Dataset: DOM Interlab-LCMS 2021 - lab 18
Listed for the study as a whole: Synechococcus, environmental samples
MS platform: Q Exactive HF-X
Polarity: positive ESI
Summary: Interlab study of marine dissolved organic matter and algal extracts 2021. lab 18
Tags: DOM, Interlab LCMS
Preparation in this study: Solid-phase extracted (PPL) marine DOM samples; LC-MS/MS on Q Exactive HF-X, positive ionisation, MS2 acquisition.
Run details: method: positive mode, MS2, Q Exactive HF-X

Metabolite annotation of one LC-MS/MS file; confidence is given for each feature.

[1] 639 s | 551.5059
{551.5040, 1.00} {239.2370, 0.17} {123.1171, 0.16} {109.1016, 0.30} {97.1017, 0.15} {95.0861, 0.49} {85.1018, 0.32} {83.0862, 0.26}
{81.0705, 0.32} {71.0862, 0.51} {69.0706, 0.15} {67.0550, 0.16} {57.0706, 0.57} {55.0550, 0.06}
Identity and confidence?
Fragment formulas: 71.0862 C5H11+, 57.0706 C4H9+. Composition C35H67O4+; not identified further. Class: Glycerolipids.

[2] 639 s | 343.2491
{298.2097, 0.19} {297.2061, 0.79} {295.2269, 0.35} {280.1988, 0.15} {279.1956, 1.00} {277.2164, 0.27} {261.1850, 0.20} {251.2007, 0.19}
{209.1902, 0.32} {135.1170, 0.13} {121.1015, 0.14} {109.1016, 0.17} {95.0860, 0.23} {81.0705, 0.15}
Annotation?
Composition C19H35O5+; not identified further. Another ion of the same compound would help confirm this.

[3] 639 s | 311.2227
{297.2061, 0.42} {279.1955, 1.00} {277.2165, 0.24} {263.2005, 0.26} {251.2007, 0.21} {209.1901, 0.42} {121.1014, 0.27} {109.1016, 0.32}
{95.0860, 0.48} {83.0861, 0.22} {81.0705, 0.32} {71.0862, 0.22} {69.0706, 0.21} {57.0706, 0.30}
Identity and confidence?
Assigned ions: 297.2061 C17H29O4+, 279.1955 C17H27O3+, 95.0860 C7H11+. Composition C18H31O4+; not identified further.

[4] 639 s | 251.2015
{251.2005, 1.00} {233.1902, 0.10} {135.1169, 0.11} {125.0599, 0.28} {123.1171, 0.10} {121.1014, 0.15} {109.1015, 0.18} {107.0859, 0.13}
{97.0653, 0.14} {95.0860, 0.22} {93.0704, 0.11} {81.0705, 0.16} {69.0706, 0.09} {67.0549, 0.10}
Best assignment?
Fragments: 125.0599 C7H9O2+, 121.1014 C9H13+, 109.1015 C8H13+, 97.0653 C6H9O+, 95.0860 C7H11+, 81.0705 C6H9+. Composition C16H27O2+; not identified further.

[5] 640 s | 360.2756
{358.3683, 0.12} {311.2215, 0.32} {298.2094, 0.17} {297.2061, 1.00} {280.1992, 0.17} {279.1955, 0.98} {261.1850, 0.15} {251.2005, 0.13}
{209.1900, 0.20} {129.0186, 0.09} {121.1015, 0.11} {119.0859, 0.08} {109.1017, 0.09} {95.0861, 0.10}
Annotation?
Fragments: 311.2215 C18H31O4+, 297.2061 C17H29O4+, 279.1955 C17H27O3+. C19H38NO5+; most likely C19H34O5 as [M+NH4]+. No structure assigned.

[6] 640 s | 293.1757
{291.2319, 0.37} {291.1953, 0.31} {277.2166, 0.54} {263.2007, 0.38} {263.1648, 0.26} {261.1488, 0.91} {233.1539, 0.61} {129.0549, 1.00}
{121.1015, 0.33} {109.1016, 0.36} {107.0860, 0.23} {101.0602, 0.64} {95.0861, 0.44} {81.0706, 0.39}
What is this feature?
Fragment formulas: 261.1488 C16H21O3+, 233.1539 C15H21O2+, 129.0549 C6H9O3+, 101.0602 C5H9O2+, 95.0861 C7H11+, 81.0706 C6H9+. Composition C17H25O4+; not identified further.

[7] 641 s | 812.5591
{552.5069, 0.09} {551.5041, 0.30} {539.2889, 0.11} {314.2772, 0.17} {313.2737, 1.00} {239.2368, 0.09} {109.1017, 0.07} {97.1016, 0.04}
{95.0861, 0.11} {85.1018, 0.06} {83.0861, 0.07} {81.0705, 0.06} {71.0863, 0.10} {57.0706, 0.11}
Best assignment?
Assigned ions: 551.5041 C35H67O4+, 313.2737 C19H37O3+. Head-group and chain ions give sulfoquinovosyldiacylglycerol: SQDG 16:0_16:0, C41H78O12S, [M+NH4]+. The spectrum gives chain length, not branching or attachment site.

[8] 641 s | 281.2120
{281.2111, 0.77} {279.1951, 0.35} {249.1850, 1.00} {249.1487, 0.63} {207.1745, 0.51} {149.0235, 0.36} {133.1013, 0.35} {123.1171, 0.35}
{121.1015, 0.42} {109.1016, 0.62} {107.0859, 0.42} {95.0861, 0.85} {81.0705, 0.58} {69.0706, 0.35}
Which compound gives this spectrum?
Peaks explained: 249.1850 C16H25O2+, 95.0861 C7H11+. Composition C17H29O3+; not identified further.

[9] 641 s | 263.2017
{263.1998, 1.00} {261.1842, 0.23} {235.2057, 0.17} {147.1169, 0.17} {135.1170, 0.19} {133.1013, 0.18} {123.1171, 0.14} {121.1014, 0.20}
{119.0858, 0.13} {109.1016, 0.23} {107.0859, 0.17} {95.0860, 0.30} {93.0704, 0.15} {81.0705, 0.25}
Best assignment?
Peaks explained: 95.0860 C7H11+, 81.0705 C6H9+. Composition C17H27O2+; not identified further.

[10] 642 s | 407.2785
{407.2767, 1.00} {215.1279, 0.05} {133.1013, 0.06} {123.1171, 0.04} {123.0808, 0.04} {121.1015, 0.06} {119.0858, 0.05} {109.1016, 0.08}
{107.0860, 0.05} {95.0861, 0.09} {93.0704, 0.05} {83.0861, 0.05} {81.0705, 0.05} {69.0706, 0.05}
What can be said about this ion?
Unassigned.

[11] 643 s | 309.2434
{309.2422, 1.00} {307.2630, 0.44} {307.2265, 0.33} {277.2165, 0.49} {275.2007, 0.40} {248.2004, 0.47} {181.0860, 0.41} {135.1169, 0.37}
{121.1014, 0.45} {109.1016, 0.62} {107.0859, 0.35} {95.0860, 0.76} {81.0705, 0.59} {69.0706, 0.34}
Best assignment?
Composition C19H33O3+; not identified further.

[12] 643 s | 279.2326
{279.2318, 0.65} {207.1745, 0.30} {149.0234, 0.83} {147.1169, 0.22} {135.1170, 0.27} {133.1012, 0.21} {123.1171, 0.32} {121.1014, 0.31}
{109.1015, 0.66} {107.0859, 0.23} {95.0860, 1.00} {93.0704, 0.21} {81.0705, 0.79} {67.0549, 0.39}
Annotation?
Fragments: 109.1015 C8H13+, 95.0860 C7H11+, 81.0705 C6H9+. Composition C18H31O2+; not identified further.
